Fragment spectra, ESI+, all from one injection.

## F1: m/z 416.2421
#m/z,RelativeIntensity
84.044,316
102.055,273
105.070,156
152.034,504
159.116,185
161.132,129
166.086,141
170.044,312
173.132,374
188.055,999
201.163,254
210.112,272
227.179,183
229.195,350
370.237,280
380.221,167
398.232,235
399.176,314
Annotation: C24H34NO5+; most likely C24H33NO5 as [M+H]+. No structure assigned. (p = 0.97). RT = 292 s.
Fragment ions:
84.044 C4H6NO+
102.055 C4H8NO2+
105.070 C8H9+
152.034 C7H6NO3+
159.116 C12H15+
161.132 C12H17+
166.086 C9H12NO2+
170.044 C7H8NO4+
173.132 C13H17+
188.055 C7H10NO5+
201.163 C15H21+
210.112 C11H16NO3+
227.179 C17H23+ (loss of C7H11NO5)
229.195 C17H25+ (loss of C7H9NO5)
370.237 C23H32NO3+ (loss of CH2O2)
380.221 C24H30NO3+ (loss of 2 H2O)
398.232 C24H32NO4+ (loss of H2O)

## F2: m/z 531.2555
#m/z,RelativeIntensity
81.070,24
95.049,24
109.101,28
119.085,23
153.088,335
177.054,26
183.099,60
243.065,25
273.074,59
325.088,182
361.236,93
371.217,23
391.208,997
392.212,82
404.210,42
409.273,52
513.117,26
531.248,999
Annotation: No annotation. RT = 280 s

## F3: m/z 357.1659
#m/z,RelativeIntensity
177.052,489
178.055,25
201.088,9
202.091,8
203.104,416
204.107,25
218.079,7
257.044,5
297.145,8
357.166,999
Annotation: C19H26NaO5+; most likely C19H26O5 as [M+Na]+. No structure assigned. (p = 0.92). RT = 291 s.
Fragment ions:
177.052 C8H10NaO3+ (loss of C11H16O2)
203.104 C11H16NaO2+ (loss of C8H10O3)
357.166 precursor

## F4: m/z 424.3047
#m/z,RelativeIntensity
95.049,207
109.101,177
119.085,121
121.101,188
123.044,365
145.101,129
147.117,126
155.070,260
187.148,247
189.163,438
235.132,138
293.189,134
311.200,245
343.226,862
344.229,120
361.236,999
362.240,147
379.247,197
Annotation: C24H42NO5+; most likely C24H38O5 as [M+NH4]+. No structure assigned. Likely class: Prenol lipids. (p = 0.98). RT = 286 s.
Fragment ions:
95.049 C6H7O+
109.101 C8H13+
119.085 C9H11+
123.044 C7H7O2+
145.101 C11H13+
147.117 C11H15+
155.070 C8H11O3+
187.148 C14H19+
189.163 C14H21+
235.132 C14H19O3+ (loss of C10H23NO2)
293.189 C21H25O+ (loss of C3H17NO4)
311.200 C21H27O2+ (loss of C3H15NO3)
343.226 C22H31O3+ (loss of C2H11NO2)
361.236 C22H33O4+ (loss of C2H9NO)
379.247 C22H35O5+ (loss of C2H7N)

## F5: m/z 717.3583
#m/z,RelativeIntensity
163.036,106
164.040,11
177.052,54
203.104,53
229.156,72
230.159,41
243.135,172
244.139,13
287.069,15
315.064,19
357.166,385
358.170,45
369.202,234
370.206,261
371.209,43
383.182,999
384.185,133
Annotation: Not annotated. RT = 281 s

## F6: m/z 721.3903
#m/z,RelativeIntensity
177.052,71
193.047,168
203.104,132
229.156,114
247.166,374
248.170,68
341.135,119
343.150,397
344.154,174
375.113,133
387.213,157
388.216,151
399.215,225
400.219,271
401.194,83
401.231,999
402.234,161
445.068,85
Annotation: No confident match or formula. RT = 276 s

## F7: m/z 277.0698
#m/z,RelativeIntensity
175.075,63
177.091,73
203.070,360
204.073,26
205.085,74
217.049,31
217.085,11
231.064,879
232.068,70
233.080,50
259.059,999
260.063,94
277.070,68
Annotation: C14H13O6+; most likely C14H12O6 as [M+H]+. No structure assigned. (p = 0.91). RT = 273 s.
Fragment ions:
175.075 C11H11O2+ (loss of C3H2O4)
177.091 C11H13O2+ (loss of C3O4)
203.070 C12H11O3+ (loss of C2H2O3)
205.085 C12H13O3+ (loss of C2O3)
231.064 C13H11O4+ (loss of CH2O2)
233.080 C13H13O4+ (loss of CO2)
259.059 C14H11O5+ (loss of H2O)
277.070 precursor

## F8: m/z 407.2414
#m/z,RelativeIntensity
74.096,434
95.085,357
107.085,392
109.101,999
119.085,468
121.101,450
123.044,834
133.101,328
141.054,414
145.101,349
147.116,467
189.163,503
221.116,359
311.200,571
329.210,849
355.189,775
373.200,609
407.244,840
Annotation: C23H35O6+; most likely C23H34O6 as [M+H]+. No structure assigned. (p = 0.92). RT = 291 s.
Fragment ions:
95.085 C7H11+
107.085 C8H11+
109.101 C8H13+
119.085 C9H11+
123.044 C7H7O2+
133.101 C10H13+
141.054 C7H9O3+
145.101 C11H13+
147.116 C11H15+
189.163 C14H21+
221.116 C13H17O3+ (loss of C10H18O3)
311.200 C21H27O2+ (loss of C2H8O4)
329.210 C21H29O3+ (loss of C2H6O3)
355.189 C22H27O4+ (loss of CH8O2)
373.200 C22H29O5+ (loss of CH6O)
407.244 precursor

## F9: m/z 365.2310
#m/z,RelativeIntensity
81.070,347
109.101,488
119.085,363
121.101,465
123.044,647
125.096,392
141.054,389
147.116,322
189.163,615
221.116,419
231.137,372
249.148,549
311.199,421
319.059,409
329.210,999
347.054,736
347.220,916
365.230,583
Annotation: C21H33O5+; most likely C21H32O5 as [M+H]+. No structure assigned. (p = 0.92). RT = 268 s.
Fragment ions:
81.070 C6H9+
109.101 C8H13+
119.085 C9H11+
123.044 C7H7O2+
125.096 C8H13O+
141.054 C7H9O3+
147.116 C11H15+
189.163 C14H21+ (loss of C7H12O5)
221.116 C13H17O3+ (loss of C8H16O2)
231.137 C15H19O2+ (loss of C6H14O3)
249.148 C15H21O3+ (loss of C6H12O2)
311.199 C21H27O2+ (loss of 3 H2O)
329.210 C21H29O3+ (loss of 2 H2O)
347.220 C21H31O4+ (loss of H2O)
365.230 precursor

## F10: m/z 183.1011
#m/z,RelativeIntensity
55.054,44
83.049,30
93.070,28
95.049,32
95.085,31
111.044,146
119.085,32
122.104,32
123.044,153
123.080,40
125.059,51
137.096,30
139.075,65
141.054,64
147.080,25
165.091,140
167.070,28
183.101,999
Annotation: Ion formula C10H15O3+; adduct and structure open. (p = 1.00). RT = 271 s.
Fragment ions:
55.054 C4H7+ (loss of C6H8O3)
83.049 C5H7O+ (loss of C5H8O2)
93.070 C7H9+ (loss of C3H6O3)
95.049 C6H7O+ (loss of C4H8O2)
95.085 C7H11+ (loss of C3H4O3)
111.044 C6H7O2+ (loss of C4H8O)
119.085 C9H11+ (loss of CH2O2 + H2O)
123.044 C7H7O2+ (loss of C3H8O)
123.080 C8H11O+ (loss of C2H4O2)
125.059 C7H9O2+ (loss of C3H6O)
137.096 C9H13O+ (loss of CH2O2)
139.075 C8H11O2+ (loss of C2H4O)
141.054 C7H9O3+ (loss of C3H6)
147.080 C10H11O+ (loss of 2 H2O)
165.091 C10H13O2+ (loss of H2O)
167.070 C9H11O3+ (loss of CH4)
183.101 precursor

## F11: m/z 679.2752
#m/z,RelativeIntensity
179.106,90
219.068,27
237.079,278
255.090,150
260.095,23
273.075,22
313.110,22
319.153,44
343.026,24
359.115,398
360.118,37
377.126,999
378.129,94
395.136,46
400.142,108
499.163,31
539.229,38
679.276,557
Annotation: Not annotated. RT = 272 s

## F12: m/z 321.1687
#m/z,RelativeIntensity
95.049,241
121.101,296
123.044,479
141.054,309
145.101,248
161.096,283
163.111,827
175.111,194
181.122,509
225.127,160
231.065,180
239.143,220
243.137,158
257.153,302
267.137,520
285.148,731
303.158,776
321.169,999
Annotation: C18H25O5+; most likely C18H24O5 as [M+H]+. No structure assigned. (p = 0.97). RT = 283 s.
Candidates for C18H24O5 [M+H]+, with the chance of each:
CC12CCC3C(CCC4(O)C(O)C(=O)C=CC34O)C1CCC2=O (0.04)
Tricycloalternarene L, CC(CCC(=O)O)C1=CCC2(C)OC3=C(CC12)C(=O)CCC3O (0.03)
Tricycloalternarene a, CC(CCC(=O)O)C1=CCC2(C)OC3=C(CC12)C(=O)C(O)CC3 (0.03)
none of these (0.90)
Fragment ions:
95.049 C6H7O+
123.044 C7H7O2+ (loss of C11H18O3)
141.054 C7H9O3+ (loss of C11H16O2)
145.101 C11H13+ (loss of C7H12O5)
161.096 C11H13O+ (loss of C7H12O4)
163.111 C11H15O+ (loss of C7H10O4)
175.111 C12H15O+ (loss of C6H10O4)
181.122 C11H17O2+ (loss of C7H8O3)
225.127 C16H17O+ (loss of C2H8O4)
239.143 C17H19O+ (loss of CH6O4)
243.137 C16H19O2+ (loss of C2H6O3)
257.153 C17H21O2+ (loss of CH2O2 + H2O)
267.137 C18H19O2+ (loss of 3 H2O)
285.148 C18H21O3+ (loss of 2 H2O)
303.158 C18H23O4+ (loss of H2O)
321.169 precursor

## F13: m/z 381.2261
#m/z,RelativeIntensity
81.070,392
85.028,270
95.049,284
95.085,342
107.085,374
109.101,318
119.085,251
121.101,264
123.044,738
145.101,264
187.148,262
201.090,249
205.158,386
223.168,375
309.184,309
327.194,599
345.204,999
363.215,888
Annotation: Ion formula C21H33O6+; adduct and structure open. (p = 0.99). RT = 275 s.
Fragment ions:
81.070 C6H9+
85.028 C4H5O2+
95.049 C6H7O+
95.085 C7H11+
107.085 C8H11+
109.101 C8H13+
119.085 C9H11+
123.044 C7H7O2+
145.101 C11H13+
187.148 C14H19+ (loss of C7H14O6)
201.090 C13H13O2+ (loss of C8H20O4)
205.158 C14H21O+ (loss of C7H12O5)
223.168 C14H23O2+ (loss of C7H10O4)
309.184 C21H25O2+ (loss of H8O4)
327.194 C21H27O3+ (loss of 3 H2O)
345.204 C21H29O4+ (loss of 2 H2O)
363.215 C21H31O5+ (loss of H2O)

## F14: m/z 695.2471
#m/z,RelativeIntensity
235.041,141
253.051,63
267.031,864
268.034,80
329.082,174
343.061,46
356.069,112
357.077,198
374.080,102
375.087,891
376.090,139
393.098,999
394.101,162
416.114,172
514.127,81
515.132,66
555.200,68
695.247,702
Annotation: Unassigned. RT = 272 s

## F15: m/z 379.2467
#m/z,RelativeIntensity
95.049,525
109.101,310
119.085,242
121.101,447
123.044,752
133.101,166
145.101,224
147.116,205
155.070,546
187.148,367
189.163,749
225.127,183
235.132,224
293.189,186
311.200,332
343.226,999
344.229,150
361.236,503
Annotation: Ion formula C22H35O5+; adduct and structure open. Likely class: Prenol lipids. (p = 1.00). RT = 289 s.
Fragment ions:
95.049 C6H7O+
109.101 C8H13+
119.085 C9H11+
123.044 C7H7O2+
133.101 C10H13+
145.101 C11H13+
147.116 C11H15+
155.070 C8H11O3+
187.148 C14H19+ (loss of C8H16O5)
189.163 C14H21+ (loss of C8H14O5)
235.132 C14H19O3+ (loss of C8H16O2)
293.189 C21H25O+ (loss of CH10O4)
311.200 C21H27O2+ (loss of CH8O3)
343.226 C22H31O3+ (loss of 2 H2O)
361.236 C22H33O4+ (loss of H2O)

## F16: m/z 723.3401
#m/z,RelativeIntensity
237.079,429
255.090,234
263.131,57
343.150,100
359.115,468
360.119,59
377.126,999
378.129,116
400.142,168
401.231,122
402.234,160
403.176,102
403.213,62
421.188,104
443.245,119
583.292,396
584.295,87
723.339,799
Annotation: Unassigned. RT = 273 s

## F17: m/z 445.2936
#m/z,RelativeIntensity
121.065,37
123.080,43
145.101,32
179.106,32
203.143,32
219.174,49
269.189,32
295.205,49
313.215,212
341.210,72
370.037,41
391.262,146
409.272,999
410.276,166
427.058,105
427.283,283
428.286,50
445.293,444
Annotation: Ion formula C27H41O5+; adduct and structure open. (p = 1.00). RT = 285 s.
Fragment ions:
123.080 C8H11O+
219.174 C15H23O+
295.205 C21H27O+ (loss of C6H14O4)
313.215 C21H29O2+ (loss of C6H12O3)
341.210 C22H29O3+ (loss of C5H12O2)
391.262 C27H35O2+ (loss of 3 H2O)
409.272 C27H37O3+ (loss of 2 H2O)
427.283 C27H39O4+ (loss of H2O)
445.293 precursor

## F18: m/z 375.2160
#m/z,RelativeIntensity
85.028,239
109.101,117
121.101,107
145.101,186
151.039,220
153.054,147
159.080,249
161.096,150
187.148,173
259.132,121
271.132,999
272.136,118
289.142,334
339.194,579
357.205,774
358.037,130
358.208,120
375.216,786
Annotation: Ion formula C22H31O5+; adduct and structure open. (p = 1.00). RT = 283 s.
Fragment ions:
85.028 C4H5O2+
109.101 C8H13+
145.101 C11H13+
151.039 C8H7O3+
153.054 C8H9O3+
159.080 C11H11O+
161.096 C11H13O+
187.148 C14H19+ (loss of C8H12O5)
259.132 C16H19O3+ (loss of C6H12O2)
271.132 C17H19O3+ (loss of C5H12O2)
289.142 C17H21O4+ (loss of C5H10O)
339.194 C22H27O3+ (loss of 2 H2O)
357.205 C22H29O4+ (loss of H2O)
375.216 precursor

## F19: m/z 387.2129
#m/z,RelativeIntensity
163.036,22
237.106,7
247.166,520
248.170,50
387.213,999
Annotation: C21H32NaO5+; most likely C21H32O5 as [M+Na]+. No structure assigned. (p = 0.98). RT = 278 s.
Candidates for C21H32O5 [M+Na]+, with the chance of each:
Talarolutin B, CC1CC(=O)C2=C(O1)OC1(C)CCC3C(C)(C)C(O)CC(O)C3(C)C1C2 (0.22)
Tricycloalternarene 6a, CC(CCC(O)C(C)(C)O)C1=CCC2(C)OC3=C(CC12)C(=O)CCC3O (0.11)
Tricycloalternarene E, CC(CO)CCCC(C)C1=CCC2(C)OC3=C(CC12O)C(=O)C(O)CC3 (0.11)
Tricycloalternarene 6b, CC(CCC(O)C(C)(C)O)C1=CCC2(C)OC3=C(CC12)C(=O)C(O)CC3 (0.08)
none of these (0.48)
Fragment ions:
163.036 C7H8NaO3+
247.166 C14H24NaO2+ (loss of C7H8O3)
387.213 precursor

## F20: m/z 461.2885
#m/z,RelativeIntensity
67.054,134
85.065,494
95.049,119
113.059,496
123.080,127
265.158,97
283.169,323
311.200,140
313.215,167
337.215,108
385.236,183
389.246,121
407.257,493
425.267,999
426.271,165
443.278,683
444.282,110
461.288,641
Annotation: Ion formula C27H41O6+; adduct and structure open. (p = 1.00). RT = 280 s.
Fragment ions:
67.054 C5H7+
85.065 C5H9O+
95.049 C6H7O+
113.059 C6H9O2+
123.080 C8H11O+
283.169 C19H23O2+ (loss of C8H18O4)
311.200 C21H27O2+ (loss of C6H14O4)
313.215 C21H29O2+ (loss of C6H12O4)
385.236 C24H33O4+ (loss of C3H8O2)
389.246 C27H33O2+ (loss of H8O4)
407.257 C27H35O3+ (loss of 3 H2O)
425.267 C27H37O4+ (loss of 2 H2O)
443.278 C27H39O5+ (loss of H2O)
461.288 precursor

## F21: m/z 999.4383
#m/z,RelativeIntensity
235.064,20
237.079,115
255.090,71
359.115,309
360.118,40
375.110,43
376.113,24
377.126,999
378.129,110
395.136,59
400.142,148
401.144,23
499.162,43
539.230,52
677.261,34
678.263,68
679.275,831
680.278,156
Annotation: Unassigned. RT = 273 s

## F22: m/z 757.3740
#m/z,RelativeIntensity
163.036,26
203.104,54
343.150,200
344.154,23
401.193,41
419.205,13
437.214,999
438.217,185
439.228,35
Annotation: Not annotated. RT = 276 s

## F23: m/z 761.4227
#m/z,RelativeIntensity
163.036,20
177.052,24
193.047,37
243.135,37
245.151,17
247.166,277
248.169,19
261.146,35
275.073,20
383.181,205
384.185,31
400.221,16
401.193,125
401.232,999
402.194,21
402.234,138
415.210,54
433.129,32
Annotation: Unassigned. RT = 282 s

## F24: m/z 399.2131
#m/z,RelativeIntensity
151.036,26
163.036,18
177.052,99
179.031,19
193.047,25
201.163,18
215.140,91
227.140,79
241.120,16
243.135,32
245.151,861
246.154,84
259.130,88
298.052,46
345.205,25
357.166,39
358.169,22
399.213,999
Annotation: C22H32NaO5+; most likely C22H32O5 as [M+Na]+. No structure assigned. (p = 0.90). RT = 267 s.
Fragment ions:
177.052 C8H10NaO3+
215.140 C13H20NaO+ (loss of C9H12O4)
227.140 C14H20NaO+ (loss of C8H12O4)
245.151 C14H22NaO2+ (loss of C8H10O3)
259.130 C14H20NaO3+ (loss of C8H12O2)
357.166 C19H26NaO5+ (loss of C3H6)
399.213 precursor

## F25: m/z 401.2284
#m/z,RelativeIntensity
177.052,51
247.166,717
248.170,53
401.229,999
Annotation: C22H34NaO5+; most likely C22H34O5 as [M+Na]+. No structure assigned. Likely class: Prenol lipids. (p = 1.00). RT = 289 s.
Candidates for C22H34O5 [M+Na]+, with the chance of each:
Tricycloalternarene 7b, COC1CCC2=C(CC3C(C(C)CCC(O)C(C)(C)O)=CCC3(C)O2)C1=O (0.09)
Tricycloalternarene 7a, COC1CCC(=O)C2=C1OC1(C)CC=C(C(C)CCC(O)C(C)(C)O)C1C2 (0.07)
none of these (0.84)
Fragment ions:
177.052 C8H10NaO3+
247.166 C14H24NaO2+ (loss of C8H10O3)
401.229 precursor

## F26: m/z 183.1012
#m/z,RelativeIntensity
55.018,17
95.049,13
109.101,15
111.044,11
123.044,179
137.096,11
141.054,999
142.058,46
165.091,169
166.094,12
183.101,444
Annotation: C10H15O3+; most likely C10H14O3 as [M+H]+. No structure assigned. (p = 0.97). RT = 282 s.
Candidates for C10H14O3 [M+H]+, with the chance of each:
CC1CCC2=C(CC(O)CC2=O)O1 (in silico) (0.06)
CC1CCC2=C(O1)C(O)CCC2=O (in silico) (0.06)
CC(C)C1CC2=C(OCCO2)C1=O (0.03)
Phomopone A, CC1CCC2=C(CCC(O)C2=O)O1 (0.03)
CC1CC(O)C2=C(CCCC2=O)O1 (in silico) (0.03)
none of these (0.79)
Fragment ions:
123.044 C7H7O2+ (loss of C3H8O)
141.054 C7H9O3+ (loss of C3H6)
165.091 C10H13O2+ (loss of H2O)
183.101 precursor

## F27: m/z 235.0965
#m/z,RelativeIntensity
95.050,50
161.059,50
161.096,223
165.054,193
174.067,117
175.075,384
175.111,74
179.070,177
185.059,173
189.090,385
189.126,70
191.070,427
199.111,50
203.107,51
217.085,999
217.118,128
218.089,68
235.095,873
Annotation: C13H15O4+; most likely C13H14O4 as [M+H]+. No structure assigned. (p = 0.82). RT = 274 s.
Fragment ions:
161.059 C10H9O2+ (loss of C3H6O2)
161.096 C11H13O+ (loss of C2H2O3)
165.054 C9H9O3+ (loss of C4H6O)
174.067 C11H10O2+•
175.075 C11H11O2+ (loss of C2H4O2)
179.070 C10H11O3+ (loss of C3H4O)
185.059 C12H9O2+ (loss of CH6O2)
189.090 C12H13O2+ (loss of CH2O2)
191.070 C11H11O3+ (loss of C2H4O)
217.085 C13H13O3+ (loss of H2O)
235.095 precursor

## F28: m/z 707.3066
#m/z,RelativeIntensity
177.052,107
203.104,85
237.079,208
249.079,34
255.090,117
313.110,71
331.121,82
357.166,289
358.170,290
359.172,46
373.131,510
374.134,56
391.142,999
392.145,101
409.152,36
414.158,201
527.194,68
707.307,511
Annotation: Not annotated. RT = 290 s

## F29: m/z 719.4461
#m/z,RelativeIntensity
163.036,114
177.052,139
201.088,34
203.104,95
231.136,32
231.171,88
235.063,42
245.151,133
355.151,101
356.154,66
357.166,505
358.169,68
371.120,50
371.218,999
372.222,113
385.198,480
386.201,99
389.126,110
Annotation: No confident match or formula. RT = 292 s

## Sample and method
Source: Alternaria
MS platform: Q Exactive
This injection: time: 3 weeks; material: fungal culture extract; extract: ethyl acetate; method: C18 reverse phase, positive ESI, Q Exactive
Study: Chemical and Genetic Fungal Diversity
